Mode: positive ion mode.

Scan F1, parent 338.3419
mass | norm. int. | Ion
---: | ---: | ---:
57.0702 | 5 | C4H9+
67.0540 | 4 | C5H7+
69.0700 | 7 | C5H9+
71.0858 | 7 | C5H11+
81.0700 | 5 | C6H9+
83.0855 | 27 | C6H11+
85.1009 | 4 | C6H13+
95.0855 | 18 | C7H11+
97.1013 | 23 | C7H13+
109.1014 | 9 | C8H13+
111.1170 | 8 | C8H15+
121.1013 | 16 | C9H13+
125.0960 | 7 | C8H13O+
125.1325 | 7 | C9H17+
128.1075 | 9 | C7H14NO+
135.1171 | 9 | C10H15+
142.1228 | 5 | C8H16NO+
149.1326 | 8 | C11H17+
163.1481 | 4 | C12H19+
177.1647 | 4 | C13H21+
240.2328 | 4 | C15H30NO+
241.7303 | 4 | 
256.1408 | 4 | 
303.3055 | 31 | C22H39+
321.3145 | 37 | C22H41O+
322.2704 | 4 | 
338.3415 | 100 | C22H44NO+ (precursor)
Call: C22H44NO+; most likely C22H43NO as [M+H]+. No structure assigned. Likely class: Fatty Acyls. Estimated probability 0.96.

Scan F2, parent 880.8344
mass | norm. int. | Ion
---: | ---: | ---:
67.0166 | 7 | 
268.8782 | 8 | 
579.5348 | 100 | C37H71O4+
607.5642 | 47 | C39H75O4+
Call: C55H110NO6+; most likely C55H106O6 as [M+NH4]+. No structure assigned. Likely class: Glycerolipids. Estimated probability 0.94.

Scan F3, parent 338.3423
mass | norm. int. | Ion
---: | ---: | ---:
60.0808 | 4 | C3H10N+
69.0703 | 6 | C5H9+
71.0859 | 6 | C5H11+
81.0700 | 17 | C6H9+
81.9238 | 4 | 
83.0856 | 21 | C6H11+
95.0856 | 16 | C7H11+
97.1014 | 22 | C7H13+
109.1016 | 7 | C8H13+
111.0804 | 4 | C7H11O+
111.1171 | 18 | C8H15+
121.1012 | 6 | C9H13+
123.1166 | 6 | C9H15+
125.0962 | 6 | C8H13O+
125.1322 | 6 | C9H17+
128.1069 | 4 | C7H14NO+
135.1167 | 10 | C10H15+
149.1326 | 10 | C11H17+
163.1482 | 6 | C12H19+
234.0279 | 4 | 
303.3046 | 37 | C22H39+
321.3148 | 28 | C22H41O+
338.3419 | 100 | C22H44NO+ (precursor)
Call: C22H44NO+; most likely C22H43NO as [M+H]+. No structure assigned. Likely class: Fatty Acyls. Estimated probability 0.96.

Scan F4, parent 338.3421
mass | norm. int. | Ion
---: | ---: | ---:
57.0702 | 6 | C4H9+
69.0700 | 16 | C5H9+
71.0858 | 7 | C5H11+
80.0853 | 3 | 
81.0698 | 8 | C6H9+
83.0856 | 25 | C6H11+
85.1008 | 5 | C6H13+
86.0603 | 4 | C4H8NO+
95.0857 | 15 | C7H11+
97.1014 | 20 | C7H13+
100.0752 | 4 | C5H10NO+
109.1013 | 9 | C8H13+
111.1168 | 15 | C8H15+
114.0913 | 8 | C6H12NO+
121.1017 | 5 | C9H13+
123.1167 | 7 | C9H15+
125.0967 | 4 | C8H13O+
125.1329 | 4 | C9H17+
128.1062 | 6 | C7H14NO+
135.1172 | 14 | C10H15+
137.1328 | 5 | C10H17+
149.1323 | 7 | C11H17+
170.1528 | 4 | 
283.0914 | 4 | 
303.3058 | 24 | C22H39+
321.3155 | 36 | C22H41O+
338.3417 | 100 | C22H44NO+ (precursor)
Call: C22H44NO+; most likely C22H43NO as [M+H]+. No structure assigned. Likely class: Fatty Acyls. Estimated probability 0.97.

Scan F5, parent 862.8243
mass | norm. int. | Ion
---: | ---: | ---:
71.0857 | 71 | C5H11+
85.1011 | 24 | C6H13+
98.0696 | 15 | 
99.1171 | 17 | C7H15+
153.8561 | 14 | 
336.0443 | 16 | 
550.7578 | 28 | 
563.5399 | 90 | C37H71O3+
567.8956 | 17 | 
568.7690 | 33 | 
575.5070 | 17 | 
589.5539 | 100 | C39H73O3+
591.5677 | 92 | 
638.9869 | 17 | 
Call: C55H108NO5+; most likely C55H104O5 as [M+NH4]+. No structure assigned. Likely class: Glycerolipids. Estimated probability 0.93.

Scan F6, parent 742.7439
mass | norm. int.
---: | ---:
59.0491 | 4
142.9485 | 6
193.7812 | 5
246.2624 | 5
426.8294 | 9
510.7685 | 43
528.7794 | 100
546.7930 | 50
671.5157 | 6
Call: No confident match or formula.

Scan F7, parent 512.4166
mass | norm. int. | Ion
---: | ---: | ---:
89.0597 | 73 | C4H9O2+
133.0859 | 100 | C6H13O3+
177.1124 | 36 | C8H17O4+
256.2625 | 10 | 
283.2635 | 20 | 
327.2008 | 83 | C14H31O8+
Call: C26H58NO8+; most likely C26H54O8 as [M+NH4]+. No structure assigned. Likely class: Organooxygen compounds. Estimated probability 0.95.
Candidates for C26H54O8 [M+NH4]+, with the chance of each: Dodecylheptaglycol, CCCCCCCCCCCCOCCOCCOCCOCCOCCOCCOCCO: 30%; CCCCCCCCCCC(C)OCCOCCOCCOCCOCCOCCOCCO (in silico): 5%; none of these: 65%

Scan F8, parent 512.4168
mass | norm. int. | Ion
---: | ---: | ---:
89.0598 | 76 | C4H9O2+
133.0860 | 100 | C6H13O3+
177.1125 | 30 | C8H17O4+
207.8216 | 5 | 
256.2263 | 5 | C15H30NO2+
256.2638 | 19 | C16H34NO+
283.2632 | 22 | 
327.2018 | 84 | C14H31O8+
Call: C26H58NO8+; most likely C26H54O8 as [M+NH4]+. No structure assigned. Likely class: Organooxygen compounds. Estimated probability 0.94.
Candidates for C26H54O8 [M+NH4]+, with the chance of each: Dodecylheptaglycol, CCCCCCCCCCCCOCCOCCOCCOCCOCCOCCOCCO: 30%; CCCCCCCCCCC(C)OCCOCCOCCOCCOCCOCCOCCO (in silico): 5%; none of these: 65%

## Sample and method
Organism or sample type: Homo sapiens
Acquired on: Thermo Q Exactive Orbitrap
Strain: LNCaP AI
Method: positive polarity, reversed-phase C18
Extract: butanol-methanol (1:1)
Material: LNCaP AI cells
This injection: chromatography: Reversed phase; Acquity CSH C18 (100 x 2.1mm, 1.7um)
Data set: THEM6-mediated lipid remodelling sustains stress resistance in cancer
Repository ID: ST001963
